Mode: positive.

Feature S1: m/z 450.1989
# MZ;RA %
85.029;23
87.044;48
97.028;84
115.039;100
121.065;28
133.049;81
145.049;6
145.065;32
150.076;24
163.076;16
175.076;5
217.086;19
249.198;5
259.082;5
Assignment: Composition C19H32NO11+; not identified further. Estimated probability 1.00. Retention time: 1.1 min.
Peak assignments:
- 259.082 = C11H15O7+
- 217.086 = C13H13O3+
- 175.076 = C11H11O2+
- 163.076 = C10H11O2+
- 150.076 = C5H12NO4+
- 145.065 = C10H9O+
- 145.049 = C6H9O4+
- 133.049 = C5H9O4+
- 121.065 = C8H9O+
- 115.039 = C5H7O3+
- 97.028 = C5H5O2+
- 87.044 = C4H7O2+
- 85.029 = C4H5O2+

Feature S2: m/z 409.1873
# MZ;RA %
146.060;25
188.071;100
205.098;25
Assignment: Composition C22H25N4O4+; not identified further. Class: Indoles and derivatives. Estimated probability 0.99. Retention time: 1.1 min.
Peak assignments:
- 205.098 = C11H13N2O2+
- 188.071 = C11H10NO2+
- 146.060 = C9H8NO+
Chance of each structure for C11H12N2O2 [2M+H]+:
- Tryptophan, NC(Cc1c[nH]c2ccccc12)C(=O)O 0.30
- other 0.70

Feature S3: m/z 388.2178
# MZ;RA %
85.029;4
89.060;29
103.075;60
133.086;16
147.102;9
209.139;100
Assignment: Ion C15H34NO10+, likely [M+NH4]+ of C15H30O10; structure open. Class: Organooxygen compounds. Estimated probability 0.99. Retention time: 1.2 min.
Peak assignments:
- 209.139 = C9H21O5+
- 147.102 = C7H15O3+
- 133.086 = C6H13O3+
- 103.075 = C5H11O2+
- 89.060 = C4H9O2+
- 85.029 = C4H5O2+
Chance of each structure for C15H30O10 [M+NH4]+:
- COCCOCCOCCOCCOC1OC(CO)C(O)C(O)C1O (in silico) 0.22
- other 0.78

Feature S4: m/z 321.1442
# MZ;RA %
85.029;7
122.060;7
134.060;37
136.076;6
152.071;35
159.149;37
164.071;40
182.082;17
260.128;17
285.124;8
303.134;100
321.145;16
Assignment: Composition C16H21N2O5+; not identified further. Estimated probability 0.94. Retention time: 1.3 min.
Peak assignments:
- 321.145 = C16H21N2O5+ precursor
- 303.134 = C16H19N2O4+ loss of H2O
- 285.124 = C16H17N2O3+ loss of 2 H2O
- 260.128 = C15H18NO3+ loss of CH3NO2
- 182.082 = C9H12NO3+
- 164.071 = C9H10NO2+
- 152.071 = C8H10NO2+
- 136.076 = C8H10NO+
- 134.060 = C8H8NO+
- 122.060 = C7H8NO+
- 85.029 = C4H5O2+
Chance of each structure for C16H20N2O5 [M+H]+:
- CC1=C(O)C(=CO)C(CO)=CN1Cc1cnc(C)c(O)c1CO 0.07
- Cc1ncc(CO)c(Cc2nc(C)c(O)c(CO)c2CO)c1O 0.05
- Cc1ncc(Cc2nc(C)c(O)c(CO)c2CO)c(CO)c1O 0.04
- other 0.84

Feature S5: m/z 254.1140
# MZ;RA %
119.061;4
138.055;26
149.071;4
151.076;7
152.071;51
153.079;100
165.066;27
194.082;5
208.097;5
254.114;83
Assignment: Composition C11H16N3O4+; not identified further. Class: Pyridines and derivatives. Estimated probability 0.96. Retention time: 1.3 min.
Peak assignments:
- 254.114 = C11H16N3O4+ precursor
- 194.082 = C10H12NO3+ loss of CH4N2O
- 165.066 = C8H9N2O2+ loss of C3H7NO2
- 153.079 = C8H11NO2+•
- 152.071 = C8H10NO2+
- 151.076 = C9H11O2+
- 149.071 = C8H9N2O+
- 138.055 = C7H8NO2+
- 119.061 = C7H7N2+

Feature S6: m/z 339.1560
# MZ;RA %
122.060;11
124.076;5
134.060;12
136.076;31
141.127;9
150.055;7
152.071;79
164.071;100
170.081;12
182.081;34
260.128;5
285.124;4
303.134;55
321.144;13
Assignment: Composition C16H23N2O6+; not identified further. Estimated probability 0.93. Retention time: 1.4 min.
Peak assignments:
- 321.144 = C16H21N2O5+ loss of H2O
- 303.134 = C16H19N2O4+ loss of 2 H2O
- 285.124 = C16H17N2O3+ loss of 3 H2O
- 260.128 = C15H18NO3+ loss of CH5NO3
- 182.081 = C9H12NO3+
- 170.081 = C8H12NO3+
- 164.071 = C9H10NO2+
- 152.071 = C8H10NO2+
- 150.055 = C8H8NO2+
- 141.127 = C9H17O+
- 136.076 = C8H10NO+
- 134.060 = C8H8NO+
- 124.076 = C7H10NO+
- 122.060 = C7H8NO+

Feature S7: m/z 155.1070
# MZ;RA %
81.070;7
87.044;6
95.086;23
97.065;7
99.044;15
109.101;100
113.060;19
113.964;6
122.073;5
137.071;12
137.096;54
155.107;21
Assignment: Ion C9H15O2+, likely [M+H]+ of C9H14O2; structure open. Estimated probability 0.94. Retention time: 1.4 min.
Peak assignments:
- 155.107 = C9H15O2+ precursor
- 137.096 = C9H13O+ loss of H2O
- 113.060 = C6H9O2+ loss of C3H6
- 109.101 = C8H13+ loss of CH2O2
- 99.044 = C5H7O2+ loss of C4H8
- 97.065 = C6H9O+ loss of C3H6O
- 95.086 = C7H11+ loss of C2H4O2
- 87.044 = C4H7O2+ loss of C5H8
- 81.070 = C6H9+ loss of C3H6O2
Chance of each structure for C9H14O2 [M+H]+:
- 2-nonen-4-olide, CCCCCC1C=CC(=O)O1 0.43
- 2-butan-2-yl-2,3-dihydropyran-6-one, CCC(C)C1CC=CC(=O)O1 0.05
- 2-butyl-3-methyl-2H-furan-5-one, CCCCC1OC(=O)C=C1C 0.03
- other 0.49

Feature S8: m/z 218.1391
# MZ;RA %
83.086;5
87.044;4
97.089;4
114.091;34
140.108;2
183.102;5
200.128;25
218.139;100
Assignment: Composition C10H20NO4+; not identified further. Estimated probability 0.97. Retention time: 1.4 min.
Peak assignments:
- 218.139 = C10H20NO4+ precursor
- 200.128 = C10H18NO3+ loss of H2O
- 183.102 = C10H15O3+ loss of H2O + NH3
- 140.108 = C8H14NO+ loss of C2H6O3
- 114.091 = C6H12NO+
- 87.044 = C4H7O2+
- 83.086 = C6H11+

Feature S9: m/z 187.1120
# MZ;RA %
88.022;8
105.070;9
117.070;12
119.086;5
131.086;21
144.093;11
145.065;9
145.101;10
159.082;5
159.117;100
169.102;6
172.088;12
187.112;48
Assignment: Composition C13H15O+; not identified further. Estimated probability 0.99. Retention time: 1.4 min.
Peak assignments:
- 187.112 = C13H15O+ precursor
- 172.088 = C12H12O+•
- 169.102 = C13H13+ loss of H2O
- 159.117 = C12H15+ loss of CO
- 145.101 = C11H13+ loss of C2H2O
- 145.065 = C10H9O+ loss of C3H6
- 144.093 = C11H12+•
- 131.086 = C10H11+ loss of C3H4O
- 119.086 = C9H11+ loss of C4H4O
- 117.070 = C9H9+ loss of C4H6O
- 105.070 = C8H9+ loss of C5H6O

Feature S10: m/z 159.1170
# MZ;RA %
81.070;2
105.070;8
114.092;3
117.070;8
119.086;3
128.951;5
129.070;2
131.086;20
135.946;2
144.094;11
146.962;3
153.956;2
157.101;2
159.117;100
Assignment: Composition C12H15+; not identified further. Estimated probability 1.00. Retention time: 1.4 min.
Peak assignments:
- 159.117 = C12H15+ precursor
- 144.094 = C11H12+•
- 131.086 = C10H11+ loss of C2H4
- 129.070 = C10H9+ loss of C2H6
- 119.086 = C9H11+ loss of C3H4
- 117.070 = C9H9+ loss of C3H6
- 105.070 = C8H9+ loss of C4H6
- 81.070 = C6H9+ loss of C6H6

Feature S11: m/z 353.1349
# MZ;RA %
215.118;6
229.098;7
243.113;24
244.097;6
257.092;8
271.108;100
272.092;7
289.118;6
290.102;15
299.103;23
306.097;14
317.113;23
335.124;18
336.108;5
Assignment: Ion C16H21N2O7+, likely [M+H]+ of C16H20N2O7; structure open. Estimated probability 0.79. Retention time: 1.5 min.
Peak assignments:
- 336.108 = C16H18NO7+ loss of NH3
- 335.124 = C16H19N2O6+ loss of H2O
- 317.113 = C16H17N2O5+ loss of 2 H2O
- 306.097 = C15H16NO6+ loss of CH5NO
- 299.103 = C16H15N2O4+ loss of 3 H2O
- 290.102 = C15H16NO5+ loss of CH5NO2
- 289.118 = C15H17N2O4+ loss of CH2O2 + H2O
- 272.092 = C15H14NO4+ loss of CH7NO3
- 271.108 = C15H15N2O3+ loss of CH6O4
- 257.092 = C14H13N2O3+ loss of C2H8O4
- 244.097 = C14H14NO3+
- 243.113 = C14H15N2O2+
- 229.098 = C13H13N2O2+
- 215.118 = C13H15N2O+

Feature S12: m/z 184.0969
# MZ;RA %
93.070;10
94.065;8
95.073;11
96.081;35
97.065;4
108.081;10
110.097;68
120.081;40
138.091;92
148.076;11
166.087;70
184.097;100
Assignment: Ion C9H14NO3+, likely [M+H]+ of C9H13NO3; structure open. Estimated probability 0.97. Retention time: 1.5 min.
Peak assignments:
- 184.097 = C9H14NO3+ precursor
- 166.087 = C9H12NO2+ loss of H2O
- 148.076 = C9H10NO+ loss of 2 H2O
- 138.091 = C8H12NO+ loss of CH2O2
- 120.081 = C8H10N+ loss of CH2O2 + H2O
- 110.097 = C7H12N+ loss of C2H2O3
- 108.081 = C7H10N+ loss of C2H4O3
- 97.065 = C6H9O+ loss of C3H5NO2
- 96.081 = C6H10N+ loss of C3H4O3
- 94.065 = C6H8N+ loss of C3H6O3
- 93.070 = C7H9+ loss of C2H5NO3
Chance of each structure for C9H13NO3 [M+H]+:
- 2-(2,5-dimethylpyrrol-1-yl)-3-hydroxypropanoic acid, Cc1ccc(C)n1C(CO)C(=O)O 0.44
- 3-(2,4-dimethyl-1H-pyrrol-3-yl)-2-hydroxypropanoic acid, Cc1c[nH]c(C)c1CC(O)C(=O)O 0.20
- other 0.36

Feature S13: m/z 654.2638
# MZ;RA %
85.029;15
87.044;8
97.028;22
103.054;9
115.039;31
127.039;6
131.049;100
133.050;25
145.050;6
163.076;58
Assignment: Ion C27H44NO17+, likely [M+NH4]+ of C27H40O17; structure open. Class: Fatty Acyls. Estimated probability 0.99. Retention time: 1.6 min.
Peak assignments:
- 163.076 = C10H11O2+
- 145.050 = C6H9O4+
- 133.050 = C5H9O4+
- 131.049 = C9H7O+
- 127.039 = C6H7O3+
- 115.039 = C5H7O3+
- 103.054 = C8H7+
- 97.028 = C5H5O2+
- 87.044 = C4H7O2+
- 85.029 = C4H5O2+
Chance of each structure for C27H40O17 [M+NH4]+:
- COc1cc(C=CCOC2OC(COC3OCC(O)(CO)C3O)C(O)C(O)C2O)ccc1OC1OC(CO)C(O)C(O)C1O (in silico) 0.05
- COc1cc(C=CCOC2OC(CO)C(O)C(O)C2O)ccc1OC1OC(CO)C(O)C(OC2OCC(O)(CO)C2O)C1O (in silico) 0.04
- COc1cc(C=CCOC2OC(CO)C(O)C(O)C2O)ccc1OC1OC(COC2OCC(O)(CO)C2O)C(O)C(O)C1O (in silico) 0.03
- COc1cc(C=CCOC2OC(CO)C(O)C(O)C2O)ccc1OC1OC(CO)C(O)C(O)C1OC1OCC(O)(CO)C1O (in silico) 0.03
- other 0.85

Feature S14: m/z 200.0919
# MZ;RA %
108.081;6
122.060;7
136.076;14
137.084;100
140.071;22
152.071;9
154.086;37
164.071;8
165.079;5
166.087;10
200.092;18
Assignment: Ion C9H14NO4+, likely [M+H]+ of C9H13NO4; structure open. Class: Pyridines and derivatives. Estimated probability 0.84. Retention time: 1.6 min.
Peak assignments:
- 200.092 = C9H14NO4+ precursor
- 164.071 = C9H10NO2+ loss of 2 H2O
- 154.086 = C8H12NO2+ loss of CH2O2
- 152.071 = C8H10NO2+ loss of CH4O2
- 140.071 = C7H10NO2+ loss of C2H4O2
- 137.084 = C8H11NO+•
- 136.076 = C8H10NO+ loss of CH2O2 + H2O
- 122.060 = C7H8NO+ loss of C2H6O3
- 108.081 = C7H10N+ loss of C2H4O4
Chance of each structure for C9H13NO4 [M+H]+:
- COc1c(CO)c(CO)c[n+]([O-])c1C (in silico) 0.15
- other 0.85

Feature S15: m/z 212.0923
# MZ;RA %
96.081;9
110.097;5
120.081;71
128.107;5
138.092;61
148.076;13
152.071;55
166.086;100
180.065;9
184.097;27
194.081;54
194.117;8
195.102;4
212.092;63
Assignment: Composition C10H14NO4+; not identified further. Estimated probability 1.00. Retention time: 1.7 min.
Peak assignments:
- 212.092 = C10H14NO4+ precursor
- 194.081 = C10H12NO3+ loss of H2O
- 184.097 = C9H14NO3+ loss of CO
- 180.065 = C9H10NO3+ loss of CH4O
- 166.086 = C9H12NO2+ loss of CH2O2
- 152.071 = C8H10NO2+ loss of C2H4O2
- 148.076 = C9H10NO+ loss of CH2O2 + H2O
- 138.092 = C8H12NO+ loss of C2H2O3
- 128.107 = C7H14NO+ loss of C3O3
- 120.081 = C8H10N+ loss of C2H4O4
- 110.097 = C7H12N+
- 96.081 = C6H10N+

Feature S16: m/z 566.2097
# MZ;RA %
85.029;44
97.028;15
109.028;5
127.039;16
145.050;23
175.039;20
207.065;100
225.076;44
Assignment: Ion C23H36NO15+, likely [M+NH4]+ of C23H32O15; structure open. Class: Organooxygen compounds. Estimated probability 1.00. Retention time: 1.7 min.
Peak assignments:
- 225.076 = C11H13O5+
- 207.065 = C11H11O4+
- 175.039 = C10H7O3+
- 145.050 = C6H9O4+
- 127.039 = C6H7O3+
- 109.028 = C6H5O2+
- 97.028 = C5H5O2+
- 85.029 = C4H5O2+
Chance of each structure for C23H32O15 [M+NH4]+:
- COc1cc(C=CC(=O)O)cc(OC)c1OC1OC(COC2OC(CO)C(O)C(O)C2O)C(O)C(O)C1O (in silico) 0.15
- COc1cc(C=CC(=O)O)cc(OC)c1OC1OC(CO)C(O)C(O)C1OC1OC(CO)C(O)C(O)C1O (in silico) 0.03
- other 0.82

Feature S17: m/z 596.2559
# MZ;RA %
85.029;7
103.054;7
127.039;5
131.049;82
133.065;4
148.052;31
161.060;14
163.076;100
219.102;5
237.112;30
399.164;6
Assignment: Ion C25H42NO15+, likely [M+NH4]+ of C25H38O15; structure open. Estimated probability 1.00. Retention time: 1.7 min.
Peak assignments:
- 399.164 = C19H27O9+
- 237.112 = C13H17O4+
- 219.102 = C13H15O3+
- 163.076 = C10H11O2+
- 161.060 = C10H9O2+
- 148.052 = C9H8O2+•
- 133.065 = C9H9O+
- 131.049 = C9H7O+
- 127.039 = C6H7O3+
- 103.054 = C8H7+
- 85.029 = C4H5O2+

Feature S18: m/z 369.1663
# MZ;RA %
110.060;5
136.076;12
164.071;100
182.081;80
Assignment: Composition C17H25N2O7+; not identified further. This ion alone may not settle the call. Estimated probability 0.91. Retention time: 1.7 min.
Peak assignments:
- 182.081 = C9H12NO3+
- 164.071 = C9H10NO2+
- 136.076 = C8H10NO+
- 110.060 = C6H8NO+

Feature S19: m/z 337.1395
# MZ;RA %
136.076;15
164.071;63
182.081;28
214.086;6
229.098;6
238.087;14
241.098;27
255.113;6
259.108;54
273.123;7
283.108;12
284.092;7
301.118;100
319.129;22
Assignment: Ion C16H21N2O6+, likely [M+H]+ of C16H20N2O6; structure open. Estimated probability 0.96. Retention time: 1.8 min.
Peak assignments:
- 319.129 = C16H19N2O5+ loss of H2O
- 301.118 = C16H17N2O4+ loss of 2 H2O
- 284.092 = C16H14NO4+ loss of 2 H2O + NH3
- 283.108 = C16H15N2O3+ loss of 3 H2O
- 273.123 = C15H17N2O3+ loss of CH2O2 + H2O
- 259.108 = C14H15N2O3+ loss of C2H6O3
- 255.113 = C15H15N2O2+ loss of CH6O4
- 241.098 = C14H13N2O2+ loss of C2H8O4
- 238.087 = C15H12NO2+ loss of CH9NO4
- 229.098 = C13H13N2O2+
- 214.086 = C13H12NO2+
- 182.081 = C9H12NO3+
- 164.071 = C9H10NO2+
- 136.076 = C8H10NO+

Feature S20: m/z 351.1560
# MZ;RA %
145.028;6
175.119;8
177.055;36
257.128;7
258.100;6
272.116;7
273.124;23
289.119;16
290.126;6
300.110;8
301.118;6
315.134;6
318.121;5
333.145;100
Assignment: Ion C17H23N2O6+, likely [M+H]+ of C17H22N2O6; structure open. Estimated probability 0.93. Retention time: 1.8 min.
Peak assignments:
- 333.145 = C17H21N2O5+ loss of H2O
- 315.134 = C17H19N2O4+ loss of 2 H2O
- 301.118 = C16H17N2O4+ loss of CH6O2
- 289.119 = C15H17N2O4+ loss of C2H6O2
- 273.124 = C15H17N2O3+ loss of C2H6O3
- 257.128 = C15H17N2O2+ loss of C2H6O4
- 177.055 = C10H9O3+
- 145.028 = C9H5O2+

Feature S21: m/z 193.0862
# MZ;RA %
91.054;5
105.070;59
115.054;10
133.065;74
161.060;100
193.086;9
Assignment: Composition C11H13O3+; not identified further. Class: Phenols. Estimated probability 1.00. Retention time: 1.8 min.
Peak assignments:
- 193.086 = C11H13O3+ precursor
- 161.060 = C10H9O2+ loss of CH4O
- 133.065 = C9H9O+ loss of C2H4O2
- 115.054 = C9H7+ loss of C2H6O3
- 105.070 = C8H9+ loss of C3H4O3
- 91.054 = C7H7+

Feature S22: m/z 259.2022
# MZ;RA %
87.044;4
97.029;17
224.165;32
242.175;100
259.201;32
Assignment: Composition C13H27N2O3+; not identified further. Estimated probability 0.99. Retention time: 1.8 min.
Peak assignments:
- 259.201 = C13H27N2O3+ precursor
- 242.175 = C13H24NO3+ loss of NH3
- 224.165 = C13H22NO2+ loss of H2O + NH3
- 97.029 = C5H5O2+
- 87.044 = C4H7O2+
Chance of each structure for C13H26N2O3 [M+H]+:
- NCCCCNC(=O)CCCCCCCC(=O)O (in silico) 0.09
- 9,13-diamino-8-oxotridecanoic acid, NCCCCC(N)C(=O)CCCCCCC(=O)O 0.05
- other 0.86

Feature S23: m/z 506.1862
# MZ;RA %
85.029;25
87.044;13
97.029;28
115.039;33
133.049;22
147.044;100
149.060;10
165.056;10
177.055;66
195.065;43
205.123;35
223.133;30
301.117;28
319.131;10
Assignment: Ion C21H32NO13+, likely [M+NH4]+ of C21H28O13; structure open. Estimated probability 0.96. Retention time: 1.8 min.
Peak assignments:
- 223.133 = C13H19O3+
- 205.123 = C13H17O2+
- 195.065 = C10H11O4+
- 177.055 = C10H9O3+
- 165.056 = C9H9O3+
- 149.060 = C9H9O2+
- 147.044 = C9H7O2+
- 133.049 = C5H9O4+
- 115.039 = C5H7O3+
- 97.029 = C5H5O2+
- 87.044 = C4H7O2+
- 85.029 = C4H5O2+

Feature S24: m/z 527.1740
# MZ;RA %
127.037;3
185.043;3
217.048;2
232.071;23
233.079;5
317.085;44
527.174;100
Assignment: Composition C22H32NaO13+; not identified further. Class: Organooxygen compounds. Estimated probability 0.99. Retention time: 1.8 min.
Peak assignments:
- 527.174 = C22H32NaO13+ precursor
- 317.085 = C11H18NaO9+
- 233.079 = C11H14NaO4+
- 232.071 = C11H13NaO4+•
- 217.048 = C10H10NaO4+
- 185.043 = C6H10NaO5+
- 127.037 = C4H8NaO3+

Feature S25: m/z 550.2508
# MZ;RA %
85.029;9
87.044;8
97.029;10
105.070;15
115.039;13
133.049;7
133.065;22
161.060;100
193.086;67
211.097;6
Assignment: Ion C24H40NO13+, likely [M+NH4]+ of C24H36O13; structure open. Estimated probability 0.98. Retention time: 1.8 min.
Peak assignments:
- 211.097 = C11H15O4+
- 193.086 = C11H13O3+
- 161.060 = C10H9O2+
- 133.065 = C9H9O+
- 133.049 = C5H9O4+
- 115.039 = C5H7O3+
- 105.070 = C8H9+
- 97.029 = C5H5O2+
- 87.044 = C4H7O2+
- 85.029 = C4H5O2+

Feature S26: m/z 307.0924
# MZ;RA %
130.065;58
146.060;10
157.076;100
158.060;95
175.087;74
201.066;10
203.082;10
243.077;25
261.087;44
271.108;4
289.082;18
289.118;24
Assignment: Ion C14H15N2O6+, likely [M+H]+ of C14H14N2O6; structure open. Estimated probability 0.98. Retention time: 1.8 min.
Peak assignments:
- 289.082 = C14H13N2O5+ loss of H2O
- 261.087 = C13H13N2O4+ loss of CH2O2
- 243.077 = C13H11N2O3+ loss of CH2O2 + H2O
- 203.082 = C11H11N2O2+
- 201.066 = C11H9N2O2+
- 175.087 = C10H11N2O+
- 158.060 = C10H8NO+
- 157.076 = C10H9N2+
- 146.060 = C9H8NO+
- 130.065 = C9H8N+

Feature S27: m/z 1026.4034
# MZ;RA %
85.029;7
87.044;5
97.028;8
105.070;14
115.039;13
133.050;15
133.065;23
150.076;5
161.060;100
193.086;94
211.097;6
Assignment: Ion C44H68NO26+, likely [2M+NH4]+ of C22H32O13; structure open. Class: Organooxygen compounds. This ion alone may not settle the call. Estimated probability 0.92. Retention time: 1.8 min.
Peak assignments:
- 211.097 = C11H15O4+
- 193.086 = C11H13O3+
- 161.060 = C10H9O2+
- 150.076 = C5H12NO4+
- 133.065 = C9H9O+
- 133.050 = C5H9O4+
- 115.039 = C5H7O3+
- 105.070 = C8H9+
- 97.028 = C5H5O2+
- 87.044 = C4H7O2+
- 85.029 = C4H5O2+

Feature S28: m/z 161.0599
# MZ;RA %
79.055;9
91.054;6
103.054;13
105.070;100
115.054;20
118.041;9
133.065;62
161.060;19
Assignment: Composition C10H9O2+; not identified further. Estimated probability 1.00. Retention time: 1.8 min.
Peak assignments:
- 161.060 = C10H9O2+ precursor
- 133.065 = C9H9O+ loss of CO
- 115.054 = C9H7+ loss of CH2O2
- 105.070 = C8H9+ loss of C2O2
- 103.054 = C8H7+ loss of C2H2O2
- 91.054 = C7H7+ loss of C3H2O2
- 79.055 = C6H7+ loss of C4H2O2

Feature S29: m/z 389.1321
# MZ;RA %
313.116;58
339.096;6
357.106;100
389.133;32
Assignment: Ion C17H22N2NaO7+, likely [M+Na]+ of C17H22N2O7; structure open. This ion alone may not settle the call. Estimated probability 0.92. Retention time: 1.8 min.
Peak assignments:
- 389.133 = C17H22N2NaO7+ precursor
- 357.106 = C16H18N2NaO6+ loss of CH4O
- 313.116 = C15H18N2NaO4+ loss of C2H4O3

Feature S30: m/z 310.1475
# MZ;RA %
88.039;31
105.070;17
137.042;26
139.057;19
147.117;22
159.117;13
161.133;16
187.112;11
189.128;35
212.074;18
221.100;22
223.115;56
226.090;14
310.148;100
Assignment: Composition C16H24NO3S+; not identified further. Estimated probability 0.97. Retention time: 1.8 min.
Peak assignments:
- 310.148 = C16H24NO3S+ precursor
- 226.090 = C11H16NO2S+ loss of C5H8O
- 223.115 = C13H19OS+ loss of C3H5NO2
- 221.100 = C13H17OS+ loss of C3H7NO2
- 212.074 = C10H14NO2S+ loss of C6H10O
- 189.128 = C13H17O+
- 187.112 = C13H15O+
- 161.133 = C12H17+
- 159.117 = C12H15+
- 147.117 = C11H15+
- 139.057 = C8H11S+
- 137.042 = C8H9S+
- 105.070 = C8H9+
- 88.039 = C3H6NO2+

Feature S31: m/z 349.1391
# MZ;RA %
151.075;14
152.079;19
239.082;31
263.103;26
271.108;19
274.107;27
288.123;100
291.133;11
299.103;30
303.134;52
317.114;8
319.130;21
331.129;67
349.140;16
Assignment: Ion C17H21N2O6+, likely [M+H]+ of C17H20N2O6; structure open. Estimated probability 0.74. Retention time: 1.9 min.
Peak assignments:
- 349.140 = C17H21N2O6+ precursor
- 331.129 = C17H19N2O5+ loss of H2O
- 319.130 = C16H19N2O5+ loss of CH2O
- 317.114 = C16H17N2O5+ loss of CH4O
- 303.134 = C16H19N2O4+ loss of CH2O2
- 299.103 = C16H15N2O4+ loss of CH6O2
- 291.133 = C15H19N2O4+ loss of C2H2O2
- 288.123 = C16H18NO4+ loss of CH3NO2
- 274.107 = C15H16NO4+ loss of C2H5NO2
- 271.108 = C15H15N2O3+ loss of C2H6O3
- 263.103 = C13H15N2O4+ loss of C4H6O2
- 239.082 = C14H11N2O2+
- 151.075 = C9H11O2+

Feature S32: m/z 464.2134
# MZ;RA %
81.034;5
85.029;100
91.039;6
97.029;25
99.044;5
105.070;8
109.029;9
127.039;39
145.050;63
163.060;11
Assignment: Ion C20H34NO11+, likely [M+NH4]+ of C20H30O11; structure open. Class: Organooxygen compounds. Estimated probability 1.00. Retention time: 1.9 min.
Peak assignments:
- 163.060 = C6H11O5+
- 145.050 = C6H9O4+
- 127.039 = C6H7O3+
- 109.029 = C6H5O2+
- 105.070 = C8H9+
- 99.044 = C5H7O2+
- 97.029 = C5H5O2+
- 91.039 = C3H7O3+
- 85.029 = C4H5O2+
- 81.034 = C5H5O+
Chance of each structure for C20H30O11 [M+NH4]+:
- OCC1OC(OCC2OC(OCCc3ccccc3)C(O)C(O)C2O)C(O)C(O)C1O 0.13
- Phenethyl sophoroside, OCC1OC(OC2C(OCCc3ccccc3)OC(CO)C(O)C2O)C(O)C(O)C1O 0.07
- other 0.80

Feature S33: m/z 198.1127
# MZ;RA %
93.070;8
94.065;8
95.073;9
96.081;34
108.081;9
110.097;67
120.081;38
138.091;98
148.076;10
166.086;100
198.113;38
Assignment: Ion C10H16NO3+, likely [M+H]+ of C10H15NO3; structure open. Estimated probability 0.86. Retention time: 2.0 min.
Peak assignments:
- 198.113 = C10H16NO3+ precursor
- 166.086 = C9H12NO2+ loss of CH4O
- 148.076 = C9H10NO+ loss of CH6O2
- 138.091 = C8H12NO+ loss of C2H4O2
- 120.081 = C8H10N+ loss of C2H6O3
- 110.097 = C7H12N+ loss of C3H4O3
- 108.081 = C7H10N+ loss of C3H6O3
- 96.081 = C6H10N+
- 94.065 = C6H8N+
- 93.070 = C7H9+

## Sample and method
Organism: Cucumis melo
Mass spectrometer: Q Exactive
Study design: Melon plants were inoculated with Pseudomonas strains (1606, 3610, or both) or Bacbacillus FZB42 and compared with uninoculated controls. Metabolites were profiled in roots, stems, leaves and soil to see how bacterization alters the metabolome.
This injection: treatment: Bacillus FZB42; material: leaf 6
Title: bacterized plants
